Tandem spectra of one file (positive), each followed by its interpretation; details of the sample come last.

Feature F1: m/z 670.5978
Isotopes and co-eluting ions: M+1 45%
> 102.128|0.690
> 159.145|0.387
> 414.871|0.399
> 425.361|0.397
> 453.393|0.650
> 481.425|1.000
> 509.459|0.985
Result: Composition C40H80NO6+; not identified further. Class: Glycerolipids. Confidence 0.99. Eluted at 13.5 min. Energy setting: 23.
Annotated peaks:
- 481.425 = C30H57O4+ (loss of C10H23NO2)
- 453.393 = C28H53O4+

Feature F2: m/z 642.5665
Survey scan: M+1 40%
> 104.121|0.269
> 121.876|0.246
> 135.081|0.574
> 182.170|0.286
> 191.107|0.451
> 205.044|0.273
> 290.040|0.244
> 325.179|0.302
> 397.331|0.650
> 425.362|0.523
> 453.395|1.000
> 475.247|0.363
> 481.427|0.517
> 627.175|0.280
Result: Ion formula probably C38H76NO6+. Eluted at 13.6 min. Energy setting: 23.
Annotated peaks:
- 453.395 = C28H53O4+ (loss of C10H23NO2)
- 425.362 = C26H49O4+
- 397.331 = C24H45O4+
- 191.107 = C12H15O2+
- 135.081 = C9H11O+

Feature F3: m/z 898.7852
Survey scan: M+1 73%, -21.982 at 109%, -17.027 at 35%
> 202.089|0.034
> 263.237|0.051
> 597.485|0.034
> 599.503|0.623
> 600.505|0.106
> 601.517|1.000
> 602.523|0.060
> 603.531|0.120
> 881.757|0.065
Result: Likely formula C57H100O6 ([M+NH4]+, ion C57H104NO6+). Confidence 0.96. Eluted at 13.4 min. Energy setting: 23.
Annotated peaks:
- 881.757 = C57H101O6+ (loss of NH3)
- 601.517 = C39H69O4+
- 599.503 = C39H67O4+
- 263.237 = C18H31O+

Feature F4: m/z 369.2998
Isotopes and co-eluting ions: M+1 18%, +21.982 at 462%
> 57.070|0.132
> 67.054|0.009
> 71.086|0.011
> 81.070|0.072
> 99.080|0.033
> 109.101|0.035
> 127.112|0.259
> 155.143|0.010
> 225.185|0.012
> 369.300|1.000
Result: Composition C22H41O4+; not identified further. Class: Fatty Acyls. Possibly formed in the source. Confidence 1.00. Eluted at 13.5 min. Energy setting: 23.
Annotated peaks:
- 369.300 = precursor
- 225.185 = C14H25O2+ (loss of C8H16O2)
- 155.143 = C10H19O+
- 127.112 = C8H15O+
- 109.101 = C8H13+
- 99.080 = C6H11O+
- 81.070 = C6H9+
- 71.086 = C5H11+
- 57.070 = C4H9+

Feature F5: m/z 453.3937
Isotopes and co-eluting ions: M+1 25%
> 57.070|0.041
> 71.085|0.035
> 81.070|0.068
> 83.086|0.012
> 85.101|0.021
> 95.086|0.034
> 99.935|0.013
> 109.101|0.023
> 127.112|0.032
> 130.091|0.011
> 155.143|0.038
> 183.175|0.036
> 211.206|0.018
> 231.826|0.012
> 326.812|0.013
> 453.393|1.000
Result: Composition C28H53O4+; not identified further. Possibly formed in the source. Confidence 0.98. Eluted at 13.6 min. Energy setting: 23.
Annotated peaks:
- 453.393 = precursor
- 211.206 = C14H27O+
- 183.175 = C12H23O+
- 155.143 = C10H19O+
- 127.112 = C8H15O+
- 109.101 = C8H13+
- 95.086 = C7H11+
- 85.101 = C6H13+
- 83.086 = C6H11+
- 81.070 = C6H9+
- 71.085 = C5H11+
- 57.070 = C4H9+

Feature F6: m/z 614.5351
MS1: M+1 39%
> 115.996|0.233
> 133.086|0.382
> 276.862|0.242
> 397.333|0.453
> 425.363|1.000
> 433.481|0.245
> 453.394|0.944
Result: Likely formula C36H68O6 ([M+NH4]+, ion C36H72NO6+). Confidence 0.95. Eluted at 13.5 min. Energy setting: 23.
Annotated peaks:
- 453.394 = C28H53O4+ (loss of C8H19NO2)
- 425.363 = C26H49O4+ (loss of C10H23NO2)

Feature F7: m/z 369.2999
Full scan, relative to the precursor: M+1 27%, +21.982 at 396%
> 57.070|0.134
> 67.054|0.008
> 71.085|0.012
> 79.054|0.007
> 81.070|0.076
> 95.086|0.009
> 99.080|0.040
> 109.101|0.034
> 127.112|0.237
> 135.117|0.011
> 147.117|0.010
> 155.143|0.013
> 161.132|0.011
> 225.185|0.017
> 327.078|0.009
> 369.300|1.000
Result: Composition C22H41O4+; not identified further. Class: Fatty Acyls. Confidence 1.00. Eluted at 13.7 min. Energy setting: 23.
Annotated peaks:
- 369.300 = precursor
- 225.185 = C14H25O2+ (loss of C8H16O2)
- 161.132 = C12H17+
- 155.143 = C10H19O+
- 147.117 = C11H15+
- 135.117 = C10H15+
- 127.112 = C8H15O+
- 109.101 = C8H13+
- 99.080 = C6H11O+
- 81.070 = C6H9+
- 71.085 = C5H11+
- 57.070 = C4H9+

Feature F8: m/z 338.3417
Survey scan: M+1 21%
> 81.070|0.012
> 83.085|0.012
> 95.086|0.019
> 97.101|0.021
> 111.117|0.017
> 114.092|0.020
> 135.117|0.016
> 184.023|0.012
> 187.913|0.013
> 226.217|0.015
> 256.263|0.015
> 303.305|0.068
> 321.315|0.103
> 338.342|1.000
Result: C22H43NO, [M+H]+: FA 22:1 amide or an isomer (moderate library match). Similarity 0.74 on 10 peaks. Eluted at 13.6 min. Energy setting: 23.
Annotated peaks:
- 338.342 = precursor
- 321.315 = C22H41O+ (loss of NH3)
- 303.305 = C22H39+ (loss of H2O + NH3)
- 256.263 = C16H34NO+ (loss of C6H10)
- 135.117 = C10H15+
- 114.092 = C6H12NO+
- 111.117 = C8H15+
- 97.101 = C7H13+
- 95.086 = C7H11+
- 83.085 = C6H11+
- 81.070 = C6H9+

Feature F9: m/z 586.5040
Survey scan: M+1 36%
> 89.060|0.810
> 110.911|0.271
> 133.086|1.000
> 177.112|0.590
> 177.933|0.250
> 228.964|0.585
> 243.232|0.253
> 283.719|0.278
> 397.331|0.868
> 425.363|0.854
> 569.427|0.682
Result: Ion formula probably C34H68NO6+. Eluted at 13.4 min. Energy setting: 23.
Annotated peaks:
- 425.363 = C26H49O4+ (loss of C8H19NO2)
- 397.331 = C24H45O4+ (loss of C10H23NO2)
- 243.232 = C15H31O2+

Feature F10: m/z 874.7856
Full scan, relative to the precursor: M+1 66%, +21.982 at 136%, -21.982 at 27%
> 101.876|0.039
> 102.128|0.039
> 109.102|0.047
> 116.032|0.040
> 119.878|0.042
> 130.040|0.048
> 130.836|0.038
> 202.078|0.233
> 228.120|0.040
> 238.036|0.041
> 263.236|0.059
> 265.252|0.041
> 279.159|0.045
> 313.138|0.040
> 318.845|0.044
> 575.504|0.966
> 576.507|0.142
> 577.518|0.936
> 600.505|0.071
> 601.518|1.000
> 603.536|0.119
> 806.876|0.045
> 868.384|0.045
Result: Lipid: TG 52:3 (C55H100O6, [M+NH4]+). Eluted at 13.4 min. Energy setting: 23.
Annotated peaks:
- 603.536 = C39H71O4+
- 601.518 = C39H69O4+
- 577.518 = C37H69O4+
- 575.504 = C37H67O4+
- 279.159 = C16H23O4+
- 265.252 = C18H33O+
- 263.236 = C18H31O+
- 202.078 = C16H10+•
- 109.102 = C8H13+

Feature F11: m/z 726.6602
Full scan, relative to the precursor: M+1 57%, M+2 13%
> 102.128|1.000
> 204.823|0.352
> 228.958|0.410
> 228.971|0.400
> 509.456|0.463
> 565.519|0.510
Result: Composition C44H88NO6+; not identified further. Class: Glycerolipids. Confidence 0.91. Eluted at 13.4 min. Energy setting: 23.
Annotated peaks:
- 565.519 = C36H69O4+ (loss of C8H19NO2)
- 509.456 = C32H61O4+

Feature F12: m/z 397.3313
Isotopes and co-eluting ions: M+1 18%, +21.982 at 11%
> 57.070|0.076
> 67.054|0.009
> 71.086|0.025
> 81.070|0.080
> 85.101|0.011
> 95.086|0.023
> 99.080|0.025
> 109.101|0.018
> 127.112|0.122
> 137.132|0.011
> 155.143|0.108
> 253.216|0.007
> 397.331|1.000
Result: Composition C24H45O4+; not identified further. Possibly formed in the source. Confidence 0.99. Eluted at 13.5 min. Energy setting: 23.
Annotated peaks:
- 397.331 = precursor
- 253.216 = C16H29O2+ (loss of C8H16O2)
- 155.143 = C10H19O+
- 137.132 = C10H17+
- 127.112 = C8H15O+
- 109.101 = C8H13+
- 99.080 = C6H11O+
- 95.086 = C7H11+
- 85.101 = C6H13+
- 81.070 = C6H9+
- 71.086 = C5H11+
- 67.054 = C5H7+
- 57.070 = C4H9+

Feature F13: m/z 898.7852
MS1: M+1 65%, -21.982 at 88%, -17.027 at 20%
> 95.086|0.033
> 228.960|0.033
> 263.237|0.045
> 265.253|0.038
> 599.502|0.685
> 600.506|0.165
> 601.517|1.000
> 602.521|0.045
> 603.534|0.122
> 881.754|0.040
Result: [M+NH4]+ of TG 54:5, C57H100O6 (rule-based lipid annotation). Eluted at 13.6 min. Energy setting: 23.
Annotated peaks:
- 603.534 = C39H71O4+
- 601.517 = C39H69O4+
- 599.502 = C39H67O4+
- 263.237 = C18H31O+

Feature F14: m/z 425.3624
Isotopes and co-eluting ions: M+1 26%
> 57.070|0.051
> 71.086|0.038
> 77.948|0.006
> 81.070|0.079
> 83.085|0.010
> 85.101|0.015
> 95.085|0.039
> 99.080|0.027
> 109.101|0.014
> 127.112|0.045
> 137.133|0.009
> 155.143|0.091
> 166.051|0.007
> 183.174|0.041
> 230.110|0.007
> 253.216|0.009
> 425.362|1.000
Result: Composition C26H49O4+; not identified further. Confidence 1.00. Eluted at 13.7 min. Energy setting: 23.
Annotated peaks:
- 425.362 = precursor
- 253.216 = C16H29O2+ (loss of C10H20O2)
- 183.174 = C12H23O+
- 155.143 = C10H19O+
- 137.133 = C10H17+
- 127.112 = C8H15O+
- 109.101 = C8H13+
- 99.080 = C6H11O+
- 95.085 = C7H11+
- 85.101 = C6H13+
- 83.085 = C6H11+
- 81.070 = C6H9+
- 71.086 = C5H11+
- 57.070 = C4H9+

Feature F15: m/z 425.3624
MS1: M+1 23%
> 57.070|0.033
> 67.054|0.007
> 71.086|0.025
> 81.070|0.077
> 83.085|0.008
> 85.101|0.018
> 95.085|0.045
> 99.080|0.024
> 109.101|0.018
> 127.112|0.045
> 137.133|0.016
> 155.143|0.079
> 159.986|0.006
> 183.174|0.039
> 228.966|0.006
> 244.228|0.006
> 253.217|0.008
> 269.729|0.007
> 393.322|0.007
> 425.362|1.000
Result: Composition C26H49O4+; not identified further. Possibly formed in the source. Confidence 1.00. Eluted at 13.5 min. Energy setting: 23.
Annotated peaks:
- 425.362 = precursor
- 253.217 = C16H29O2+ (loss of C10H20O2)
- 183.174 = C12H23O+
- 155.143 = C10H19O+
- 137.133 = C10H17+
- 127.112 = C8H15O+
- 109.101 = C8H13+
- 99.080 = C6H11O+
- 95.085 = C7H11+
- 85.101 = C6H13+
- 83.085 = C6H11+
- 81.070 = C6H9+
- 71.086 = C5H11+
- 67.054 = C5H7+
- 57.070 = C4H9+

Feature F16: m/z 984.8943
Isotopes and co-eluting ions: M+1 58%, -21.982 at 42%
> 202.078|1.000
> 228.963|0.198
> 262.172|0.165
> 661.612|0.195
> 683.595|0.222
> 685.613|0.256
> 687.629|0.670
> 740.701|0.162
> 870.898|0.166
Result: Likely formula C63H114O6 ([M+NH4]+, ion C63H118NO6+). Class: Glycerolipids. Confidence 0.98. Eluted at 13.4 min. Energy setting: 23.
Annotated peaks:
- 870.898 = C59H116NO2+ (loss of C4H2O4)
- 740.701 = C50H92O3+•
- 687.629 = C45H83O4+
- 685.613 = C45H81O4+
- 683.595 = C45H79O4+
- 661.612 = C43H81O4+
- 262.172 = C20H22+•
- 202.078 = C16H10+•

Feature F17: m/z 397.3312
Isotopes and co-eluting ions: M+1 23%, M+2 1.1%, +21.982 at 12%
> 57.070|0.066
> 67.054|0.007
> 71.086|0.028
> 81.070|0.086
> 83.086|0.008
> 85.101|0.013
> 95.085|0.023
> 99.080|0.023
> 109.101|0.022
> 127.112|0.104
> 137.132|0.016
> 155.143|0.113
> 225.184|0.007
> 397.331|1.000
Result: Composition C24H45O4+; not identified further. Possibly formed in the source. Confidence 0.99. Eluted at 13.7 min. Energy setting: 23.
Annotated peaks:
- 397.331 = precursor
- 225.184 = C14H25O2+ (loss of C10H20O2)
- 155.143 = C10H19O+
- 137.132 = C10H17+
- 127.112 = C8H15O+
- 109.101 = C8H13+
- 99.080 = C6H11O+
- 95.085 = C7H11+
- 85.101 = C6H13+
- 83.086 = C6H11+
- 81.070 = C6H9+
- 71.086 = C5H11+
- 67.054 = C5H7+
- 57.070 = C4H9+

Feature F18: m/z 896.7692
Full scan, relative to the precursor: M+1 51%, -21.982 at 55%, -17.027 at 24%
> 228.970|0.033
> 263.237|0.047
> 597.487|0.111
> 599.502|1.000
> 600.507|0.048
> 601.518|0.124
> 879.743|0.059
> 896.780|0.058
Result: [M+NH4]+ of TG 54:6, C57H98O6 (rule-based lipid annotation). Eluted at 13.5 min. Energy setting: 23.
Annotated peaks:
- 896.780 = precursor
- 879.743 = C57H99O6+ (loss of NH3)
- 601.518 = C39H69O4+
- 599.502 = C39H67O4+
- 597.487 = C39H65O4+
- 263.237 = C18H31O+

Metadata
Organism or sample type: Homo sapiens
MS platform: Thermo Orbitrap Exploris 240
Study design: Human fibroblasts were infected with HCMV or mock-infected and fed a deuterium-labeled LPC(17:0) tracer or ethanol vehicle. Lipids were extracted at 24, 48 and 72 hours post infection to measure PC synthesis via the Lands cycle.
Material: cultured fibroblast cells
Strain: HFF-hTERT fibroblasts
Treatment: mock infection
Time: 48 hours post infection
Project: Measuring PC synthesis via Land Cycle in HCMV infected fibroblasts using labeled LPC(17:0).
